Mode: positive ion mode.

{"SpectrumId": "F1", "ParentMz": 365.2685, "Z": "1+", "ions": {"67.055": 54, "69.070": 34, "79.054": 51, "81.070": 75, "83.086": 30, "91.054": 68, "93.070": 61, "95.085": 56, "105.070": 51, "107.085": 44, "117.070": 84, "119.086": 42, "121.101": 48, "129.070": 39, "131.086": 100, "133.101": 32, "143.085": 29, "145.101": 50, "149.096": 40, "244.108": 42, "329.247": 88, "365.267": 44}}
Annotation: Composition C22H37O4+; not identified further. RT = 265 s.
Peaks:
67.055: C5H7+
69.070: C5H9+
79.054: C6H7+
81.070: C6H9+
83.086: C6H11+
91.054: C7H7+
93.070: C7H9+
95.085: C7H11+
105.070: C8H9+
107.085: C8H11+
117.070: C9H9+
119.086: C9H11+
121.101: C9H13+
129.070: C10H9+
131.086: C10H11+
133.101: C10H13+
143.085: C11H11+
145.101: C11H13+
149.096: C10H13O+
329.247: C22H33O2+
365.267: precursor

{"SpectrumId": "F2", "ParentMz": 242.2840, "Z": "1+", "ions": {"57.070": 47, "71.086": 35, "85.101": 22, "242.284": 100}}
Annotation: Composition C16H36N+; not identified further. Class: Organonitrogen compounds. RT = 266 s.
Peaks:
57.070: C4H9+
71.086: C5H11+
85.101: C6H13+
242.284: precursor

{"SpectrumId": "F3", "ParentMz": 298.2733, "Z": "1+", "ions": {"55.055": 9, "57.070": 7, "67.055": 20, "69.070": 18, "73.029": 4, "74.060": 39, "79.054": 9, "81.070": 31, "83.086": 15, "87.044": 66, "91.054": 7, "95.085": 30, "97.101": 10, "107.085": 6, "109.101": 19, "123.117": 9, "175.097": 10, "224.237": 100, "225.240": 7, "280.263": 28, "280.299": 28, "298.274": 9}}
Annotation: Composition C18H36NO2+; not identified further. RT = 268 s.
Peaks:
55.055: C4H7+
57.070: C4H9+
67.055: C5H7+
69.070: C5H9+
73.029: C3H5O2+
74.060: C3H8NO+
79.054: C6H7+
81.070: C6H9+
83.086: C6H11+
87.044: C4H7O2+
91.054: C7H7+
95.085: C7H11+
97.101: C7H13+
107.085: C8H11+
109.101: C8H13+
123.117: C9H15+
224.237: C15H30N+
280.263: C18H34NO+
298.274: precursor

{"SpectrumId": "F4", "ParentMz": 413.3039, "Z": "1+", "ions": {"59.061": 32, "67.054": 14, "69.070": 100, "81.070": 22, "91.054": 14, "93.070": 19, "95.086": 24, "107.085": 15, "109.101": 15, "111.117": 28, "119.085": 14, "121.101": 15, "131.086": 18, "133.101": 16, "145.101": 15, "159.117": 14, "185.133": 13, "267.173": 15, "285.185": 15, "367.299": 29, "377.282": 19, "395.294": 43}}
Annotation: Composition C27H41O3+; not identified further. Class: Steroids and steroid derivatives. RT = 268 s.
Peaks:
67.054: C5H7+
69.070: C5H9+
81.070: C6H9+
91.054: C7H7+
93.070: C7H9+
95.086: C7H11+
107.085: C8H11+
109.101: C8H13+
111.117: C8H15+
119.085: C9H11+
121.101: C9H13+
131.086: C10H11+
133.101: C10H13+
145.101: C11H13+
159.117: C12H15+
185.133: C14H17+
267.173: C19H23O+
285.185: C19H25O2+
367.299: C26H39O+
395.294: C27H39O2+

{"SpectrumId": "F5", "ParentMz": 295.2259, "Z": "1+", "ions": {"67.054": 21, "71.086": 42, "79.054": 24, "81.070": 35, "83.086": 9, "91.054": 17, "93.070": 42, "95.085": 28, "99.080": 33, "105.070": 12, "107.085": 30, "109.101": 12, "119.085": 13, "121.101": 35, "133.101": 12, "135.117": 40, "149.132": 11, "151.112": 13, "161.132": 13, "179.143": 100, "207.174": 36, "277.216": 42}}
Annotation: FA 18:3;O, C18H30O3, [M+H]+ (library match). Compound class: fatty acid. RT = 269 s.
Peaks:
67.054: C5H7+
71.086: C5H11+
79.054: C6H7+
81.070: C6H9+
83.086: C6H11+
91.054: C7H7+
93.070: C7H9+
95.085: C7H11+
99.080: C6H11O+
105.070: C8H9+
107.085: C8H11+
109.101: C8H13+
119.085: C9H11+
121.101: C9H13+
133.101: C10H13+
135.117: C10H15+
149.132: C11H17+
151.112: C10H15O+
161.132: C12H17+
179.143: C12H19O+
277.216: C18H29O2+

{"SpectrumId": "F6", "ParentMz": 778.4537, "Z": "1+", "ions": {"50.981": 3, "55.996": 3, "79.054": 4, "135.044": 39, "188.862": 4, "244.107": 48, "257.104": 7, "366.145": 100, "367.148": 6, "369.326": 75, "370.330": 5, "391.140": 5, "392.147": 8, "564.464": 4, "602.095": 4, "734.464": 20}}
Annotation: Unassigned. RT = 269 s

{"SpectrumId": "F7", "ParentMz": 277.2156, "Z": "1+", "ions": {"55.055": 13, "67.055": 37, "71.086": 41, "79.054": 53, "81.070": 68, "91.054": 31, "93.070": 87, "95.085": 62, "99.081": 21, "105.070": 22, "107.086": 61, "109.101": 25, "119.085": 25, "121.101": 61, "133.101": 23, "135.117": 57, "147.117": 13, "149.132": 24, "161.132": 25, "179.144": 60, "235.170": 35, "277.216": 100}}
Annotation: Composition C18H29O2+; not identified further. RT = 270 s.
Peaks:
55.055: C4H7+
67.055: C5H7+
71.086: C5H11+
79.054: C6H7+
81.070: C6H9+
91.054: C7H7+
93.070: C7H9+
95.085: C7H11+
99.081: C6H11O+
105.070: C8H9+
107.086: C8H11+
109.101: C8H13+
119.085: C9H11+
121.101: C9H13+
133.101: C10H13+
135.117: C10H15+
147.117: C11H15+
149.132: C11H17+
161.132: C12H17+
179.144: C12H19O+
235.170: C15H23O2+
277.216: precursor

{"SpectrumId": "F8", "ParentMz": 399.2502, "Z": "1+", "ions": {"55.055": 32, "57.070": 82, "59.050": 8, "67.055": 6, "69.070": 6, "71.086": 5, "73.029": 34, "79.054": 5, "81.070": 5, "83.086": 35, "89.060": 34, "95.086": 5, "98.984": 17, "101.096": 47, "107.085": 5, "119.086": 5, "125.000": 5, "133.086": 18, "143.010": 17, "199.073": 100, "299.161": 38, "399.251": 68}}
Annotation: [M+H]+ of C18H39O7P: Tri(butoxyethyl)phosphate, CCCCOCCOP(=O)(OCCOCCCC)OCCOCCCC. Class: Organic phosphoric acids and derivatives. RT = 272 s.
Ranked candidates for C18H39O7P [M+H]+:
Tri(butoxyethyl)phosphate, CCCCOCCOP(=O)(OCCOCCCC)OCCOCCCC (0.93)
not listed (0.07)
Peaks:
55.055: C4H7+
57.070: C4H9+ from *CCCC
59.050: C3H7O+
67.055: C5H7+
69.070: C5H9+
71.086: C5H11+
73.029: C3H5O2+
79.054: C6H7+
81.070: C6H9+
83.086: C6H11+
89.060: C4H9O2+
95.086: C7H11+
98.984: H4O4P+
101.096: C6H13O+ from *CCOCCCC
107.085: C8H11+
119.086: C9H11+
125.000: C2H6O4P+
133.086: C6H13O3+
143.010: C2H8O5P+
199.073: C6H16O5P+
299.161: C12H28O6P+ from *OP(=O)(OCCOCCCC)OCCOCCCC
399.251: precursor

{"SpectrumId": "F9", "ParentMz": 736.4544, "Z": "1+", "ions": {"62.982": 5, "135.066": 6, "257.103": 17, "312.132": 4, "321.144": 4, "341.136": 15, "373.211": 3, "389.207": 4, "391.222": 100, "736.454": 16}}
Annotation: Unassigned. RT = 273 s

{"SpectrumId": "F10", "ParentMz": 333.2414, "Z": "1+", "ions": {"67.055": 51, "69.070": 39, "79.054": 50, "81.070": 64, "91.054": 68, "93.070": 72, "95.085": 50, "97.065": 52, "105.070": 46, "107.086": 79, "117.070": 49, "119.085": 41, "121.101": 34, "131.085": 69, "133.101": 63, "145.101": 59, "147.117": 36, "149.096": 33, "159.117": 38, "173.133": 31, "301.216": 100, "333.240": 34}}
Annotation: Composition C21H33O3+; not identified further. May be an in-source fragment. RT = 275 s.
Peaks:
67.055: C5H7+
69.070: C5H9+
79.054: C6H7+
81.070: C6H9+
91.054: C7H7+
93.070: C7H9+
95.085: C7H11+
97.065: C6H9O+
105.070: C8H9+
107.086: C8H11+
117.070: C9H9+
119.085: C9H11+
121.101: C9H13+
131.085: C10H11+
133.101: C10H13+
145.101: C11H13+
147.117: C11H15+
149.096: C10H13O+
159.117: C12H15+
173.133: C13H17+
301.216: C20H29O2+
333.240: precursor

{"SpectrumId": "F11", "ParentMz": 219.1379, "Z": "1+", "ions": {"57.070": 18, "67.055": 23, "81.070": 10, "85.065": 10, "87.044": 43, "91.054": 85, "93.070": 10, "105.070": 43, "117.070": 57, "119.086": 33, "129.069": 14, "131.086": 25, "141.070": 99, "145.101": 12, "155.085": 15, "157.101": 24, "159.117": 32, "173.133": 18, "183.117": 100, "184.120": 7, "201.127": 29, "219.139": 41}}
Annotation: Composition C14H19O2+; not identified further. RT = 275 s.
Peaks:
57.070: C4H9+
67.055: C5H7+
81.070: C6H9+
85.065: C5H9O+
87.044: C4H7O2+
91.054: C7H7+
93.070: C7H9+
105.070: C8H9+
117.070: C9H9+
119.086: C9H11+
129.069: C10H9+
131.086: C10H11+
141.070: C11H9+
145.101: C11H13+
155.085: C12H11+
157.101: C12H13+
159.117: C12H15+
173.133: C13H17+
183.117: C14H15+
201.127: C14H17O+
219.139: precursor

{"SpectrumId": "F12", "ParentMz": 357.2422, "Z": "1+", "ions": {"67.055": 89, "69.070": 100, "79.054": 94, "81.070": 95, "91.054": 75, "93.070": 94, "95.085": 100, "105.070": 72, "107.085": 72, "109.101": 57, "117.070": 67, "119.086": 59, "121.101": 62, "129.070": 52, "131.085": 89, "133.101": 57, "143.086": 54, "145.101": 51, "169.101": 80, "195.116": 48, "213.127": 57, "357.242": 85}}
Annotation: Composition C23H33O3+; not identified further. RT = 276 s.
Peaks:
67.055: C5H7+
69.070: C5H9+
79.054: C6H7+
81.070: C6H9+
91.054: C7H7+
93.070: C7H9+
95.085: C7H11+
105.070: C8H9+
107.085: C8H11+
109.101: C8H13+
117.070: C9H9+
119.086: C9H11+
121.101: C9H13+
129.070: C10H9+
131.085: C10H11+
133.101: C10H13+
143.086: C11H11+
145.101: C11H13+
169.101: C13H13+
195.116: C15H15+
213.127: C15H17O+
357.242: precursor

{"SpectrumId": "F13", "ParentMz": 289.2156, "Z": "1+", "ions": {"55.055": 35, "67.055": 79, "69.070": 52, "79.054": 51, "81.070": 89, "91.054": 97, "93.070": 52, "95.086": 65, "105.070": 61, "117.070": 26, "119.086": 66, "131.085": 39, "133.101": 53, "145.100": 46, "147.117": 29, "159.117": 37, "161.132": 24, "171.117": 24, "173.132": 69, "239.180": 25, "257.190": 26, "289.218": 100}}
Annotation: Composition C19H29O2+; not identified further. RT = 277 s.
Peaks:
55.055: C4H7+
67.055: C5H7+
69.070: C5H9+
79.054: C6H7+
81.070: C6H9+
91.054: C7H7+
93.070: C7H9+
95.086: C7H11+
105.070: C8H9+
117.070: C9H9+
119.086: C9H11+
131.085: C10H11+
133.101: C10H13+
145.100: C11H13+
147.117: C11H15+
159.117: C12H15+
161.132: C12H17+
171.117: C13H15+
173.132: C13H17+
239.180: C18H23+
257.190: C18H25O+
289.218: precursor

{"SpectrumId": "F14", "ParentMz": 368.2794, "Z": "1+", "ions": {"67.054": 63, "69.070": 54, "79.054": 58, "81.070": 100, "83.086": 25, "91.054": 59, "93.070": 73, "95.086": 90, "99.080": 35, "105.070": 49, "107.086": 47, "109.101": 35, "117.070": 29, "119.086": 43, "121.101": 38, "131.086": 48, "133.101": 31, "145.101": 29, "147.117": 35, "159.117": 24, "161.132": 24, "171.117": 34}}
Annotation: Ion C21H38NO4+, likely [M+NH4]+ of C21H34O4; structure open. RT = 278 s.
Peaks:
67.054: C5H7+
69.070: C5H9+
79.054: C6H7+
81.070: C6H9+
83.086: C6H11+
91.054: C7H7+
93.070: C7H9+
95.086: C7H11+
99.080: C6H11O+
105.070: C8H9+
107.086: C8H11+
109.101: C8H13+
117.070: C9H9+
119.086: C9H11+
121.101: C9H13+
131.086: C10H11+
133.101: C10H13+
145.101: C11H13+
147.117: C11H15+
159.117: C12H15+
161.132: C12H17+
171.117: C13H15+

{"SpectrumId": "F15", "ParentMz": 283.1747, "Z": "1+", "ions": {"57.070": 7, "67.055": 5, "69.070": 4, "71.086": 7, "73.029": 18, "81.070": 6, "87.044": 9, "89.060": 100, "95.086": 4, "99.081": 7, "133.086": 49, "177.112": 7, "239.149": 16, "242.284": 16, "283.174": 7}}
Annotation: Composition C12H27O7+; not identified further. Class: Organooxygen compounds. RT = 279 s.
Peaks:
57.070: C4H9+
67.055: C5H7+
69.070: C5H9+
71.086: C5H11+
73.029: C3H5O2+
81.070: C6H9+
87.044: C4H7O2+
89.060: C4H9O2+
95.086: C7H11+
99.081: C6H11O+
133.086: C6H13O3+
177.112: C8H17O4+
239.149: C10H23O6+
283.174: precursor

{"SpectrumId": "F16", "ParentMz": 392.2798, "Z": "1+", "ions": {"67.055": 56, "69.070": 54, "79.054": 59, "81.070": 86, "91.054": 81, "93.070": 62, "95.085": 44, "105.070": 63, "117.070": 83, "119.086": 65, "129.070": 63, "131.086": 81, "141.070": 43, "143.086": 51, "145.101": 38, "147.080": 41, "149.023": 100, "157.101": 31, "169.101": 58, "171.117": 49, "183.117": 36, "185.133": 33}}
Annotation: Ion C23H38NO4+, likely [M+NH4]+ of C23H34O4; structure open. RT = 282 s.
Peaks:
67.055: C5H7+
69.070: C5H9+
79.054: C6H7+
81.070: C6H9+
91.054: C7H7+
93.070: C7H9+
95.085: C7H11+
105.070: C8H9+
117.070: C9H9+
119.086: C9H11+
129.070: C10H9+
131.086: C10H11+
141.070: C11H9+
143.086: C11H11+
145.101: C11H13+
147.080: C10H11O+
149.023: C8H5O3+
157.101: C12H13+
169.101: C13H13+
171.117: C13H15+
183.117: C14H15+
185.133: C14H17+

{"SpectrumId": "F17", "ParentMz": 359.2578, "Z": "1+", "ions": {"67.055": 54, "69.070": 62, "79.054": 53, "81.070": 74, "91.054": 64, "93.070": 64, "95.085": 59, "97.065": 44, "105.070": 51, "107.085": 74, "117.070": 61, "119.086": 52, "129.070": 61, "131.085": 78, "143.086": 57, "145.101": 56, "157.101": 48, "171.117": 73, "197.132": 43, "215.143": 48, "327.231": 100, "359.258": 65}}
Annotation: Composition C23H35O3+; not identified further. RT = 287 s.
Peaks:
67.055: C5H7+
69.070: C5H9+
79.054: C6H7+
81.070: C6H9+
91.054: C7H7+
93.070: C7H9+
95.085: C7H11+
97.065: C6H9O+
105.070: C8H9+
107.085: C8H11+
117.070: C9H9+
119.086: C9H11+
129.070: C10H9+
131.085: C10H11+
143.086: C11H11+
145.101: C11H13+
157.101: C12H13+
171.117: C13H15+
197.132: C15H17+
215.143: C15H19O+
327.231: C22H31O2+
359.258: precursor

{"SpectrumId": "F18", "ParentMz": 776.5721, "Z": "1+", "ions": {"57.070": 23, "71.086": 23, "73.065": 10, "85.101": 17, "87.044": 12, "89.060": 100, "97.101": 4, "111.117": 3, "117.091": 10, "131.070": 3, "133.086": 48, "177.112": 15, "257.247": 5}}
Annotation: Ion C38H82NO14+, likely [M+NH4]+ of C38H78O14; structure open. Class: Organooxygen compounds. RT = 290 s.
Ranked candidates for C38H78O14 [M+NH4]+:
CCCCCCCCCCCCOCCOCCOCCOCCOCCOCCOCCOCCOCCOCCOCCOCCOCCO (0.47)
not listed (0.53)
Peaks:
57.070: C4H9+
71.086: C5H11+
73.065: C4H9O+
85.101: C6H13+
87.044: C4H7O2+
89.060: C4H9O2+
117.091: C6H13O2+
133.086: C6H13O3+
177.112: C8H17O4+
257.247: C16H33O2+

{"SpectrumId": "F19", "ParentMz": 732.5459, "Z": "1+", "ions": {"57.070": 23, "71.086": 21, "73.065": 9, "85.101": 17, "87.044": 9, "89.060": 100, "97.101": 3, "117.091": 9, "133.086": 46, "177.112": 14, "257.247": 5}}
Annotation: Ion C36H78NO13+, likely [M+NH4]+ of C36H74O13; structure open. Class: Organooxygen compounds. RT = 291 s.
Ranked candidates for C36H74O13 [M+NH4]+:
CCCCCCCCCCCCOCCOCCOCCOCCOCCOCCOCCOCCOCCOCCOCCOCCO (0.46)
not listed (0.54)
Peaks:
57.070: C4H9+
71.086: C5H11+
73.065: C4H9O+
85.101: C6H13+
87.044: C4H7O2+
89.060: C4H9O2+
117.091: C6H13O2+
133.086: C6H13O3+
177.112: C8H17O4+
257.247: C16H33O2+

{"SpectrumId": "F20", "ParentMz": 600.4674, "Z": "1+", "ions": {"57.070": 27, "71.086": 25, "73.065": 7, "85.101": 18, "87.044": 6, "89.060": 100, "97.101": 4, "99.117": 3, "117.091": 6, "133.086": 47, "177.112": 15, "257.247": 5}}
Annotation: Level 2: Polidocanol | C30H62O10 | [M+NH4]+ | CCCCCCCCCCCCOCCOCCOCCOCCOCCOCCOCCOCCOCCO Chain, branch and double-bond positions are not determined. Compound class: Organooxygen compounds. RT = 293 s.
Peaks:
57.070: C4H9+
71.086: C5H11+
73.065: C4H9O+
85.101: C6H13+
87.044: C4H7O2+
89.060: C4H9O2+
97.101: C7H13+
99.117: C7H15+
117.091: C6H13O2+
133.086: C6H13O3+
177.112: C8H17O4+
257.247: C16H33O2+

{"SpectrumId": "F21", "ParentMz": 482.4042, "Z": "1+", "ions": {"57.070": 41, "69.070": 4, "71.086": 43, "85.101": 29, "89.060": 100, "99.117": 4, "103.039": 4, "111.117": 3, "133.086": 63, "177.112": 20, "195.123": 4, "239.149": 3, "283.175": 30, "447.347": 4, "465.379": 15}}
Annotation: Ion C25H56NO7+, likely [M+NH4]+ of C25H52O7; structure open. Class: Organooxygen compounds. RT = 294 s.
Ranked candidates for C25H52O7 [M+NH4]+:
CCCCCCCCCCCCCOCCOCCOCCOCCOCCOCCO (0.30)
CC(C)CCCCCCCCCCOCCOCCOCCOCCOCCOCCO (0.10)
not listed (0.60)
Peaks:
57.070: C4H9+
71.086: C5H11+
85.101: C6H13+
103.039: C4H7O3+
283.175: C12H27O7+
465.379: C25H53O7+

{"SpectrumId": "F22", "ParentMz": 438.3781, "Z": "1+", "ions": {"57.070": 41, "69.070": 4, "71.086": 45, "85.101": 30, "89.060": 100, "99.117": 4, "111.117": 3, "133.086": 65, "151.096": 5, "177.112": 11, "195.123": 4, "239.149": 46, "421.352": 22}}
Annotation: Ion C23H52NO6+, likely [M+NH4]+ of C23H48O6; structure open. Class: Organooxygen compounds. RT = 295 s.
Ranked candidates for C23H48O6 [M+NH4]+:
2-[2-[2-[2-(2-tridecoxyethoxy)ethoxy]ethoxy]ethoxy]ethanol, CCCCCCCCCCCCCOCCOCCOCCOCCOCCO (0.30)
not listed (0.70)
Peaks:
57.070: C4H9+
71.086: C5H11+
85.101: C6H13+
151.096: C6H15O4+
195.123: C8H19O5+
239.149: C10H23O6+
421.352: C23H49O6+

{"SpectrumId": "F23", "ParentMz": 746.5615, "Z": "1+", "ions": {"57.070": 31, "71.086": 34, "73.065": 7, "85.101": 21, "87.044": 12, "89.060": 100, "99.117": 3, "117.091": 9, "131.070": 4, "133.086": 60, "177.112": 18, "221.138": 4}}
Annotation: Ion C37H80NO13+, likely [M+NH4]+ of C37H76O13; structure open. Class: Organooxygen compounds. RT = 296 s.
Ranked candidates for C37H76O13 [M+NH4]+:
CCCCCCCCCCCCCOCCOCCOCCOCCOCCOCCOCCOCCOCCOCCOCCOCCO (0.30)
CC(C)CCCCCCCCCCOCCOCCOCCOCCOCCOCCOCCOCCOCCOCCOCCOCCO (0.06)
not listed (0.64)
Peaks:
57.070: C4H9+
71.086: C5H11+
73.065: C4H9O+
85.101: C6H13+
87.044: C4H7O2+
89.060: C4H9O2+
117.091: C6H13O2+
133.086: C6H13O3+
177.112: C8H17O4+

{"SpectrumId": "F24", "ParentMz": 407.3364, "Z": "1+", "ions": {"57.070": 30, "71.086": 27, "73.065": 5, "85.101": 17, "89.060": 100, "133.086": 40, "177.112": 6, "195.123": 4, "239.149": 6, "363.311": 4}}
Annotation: Level 2: Laureth-5 | C22H46O6 | [M+H]+ | CCCCCCCCCCCCOCCOCCOCCOCCOCCO Chain, branch and double-bond positions are not determined. RT = 297 s.
Peaks:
57.070: C4H9+
71.086: C5H11+
73.065: C4H9O+
85.101: C6H13+
195.123: C8H19O5+
239.149: C10H23O6+

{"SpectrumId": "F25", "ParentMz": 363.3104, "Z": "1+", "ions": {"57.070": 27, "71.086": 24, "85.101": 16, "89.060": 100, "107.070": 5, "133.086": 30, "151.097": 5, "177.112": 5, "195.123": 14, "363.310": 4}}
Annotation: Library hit: 3,6,9,12-Tetraoxatetracosan-1-ol; C20H42O5; [M+H]+; CCCCCCCCCCCCOCCOCCOCCOCCO. Chain, branch and double-bond positions are not determined. RT = 298 s.
Peaks:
57.070: C4H9+
71.086: C5H11+
85.101: C6H13+
107.070: C4H11O3+
151.097: C6H15O4+
195.123: C8H19O5+
363.310: precursor

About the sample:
Source given for the study: environmental samples
Mass spectrometer: Q Exactive
Preparation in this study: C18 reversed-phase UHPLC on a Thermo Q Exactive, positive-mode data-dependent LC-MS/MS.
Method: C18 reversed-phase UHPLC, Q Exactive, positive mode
Study: EMP 500 Metabolomics
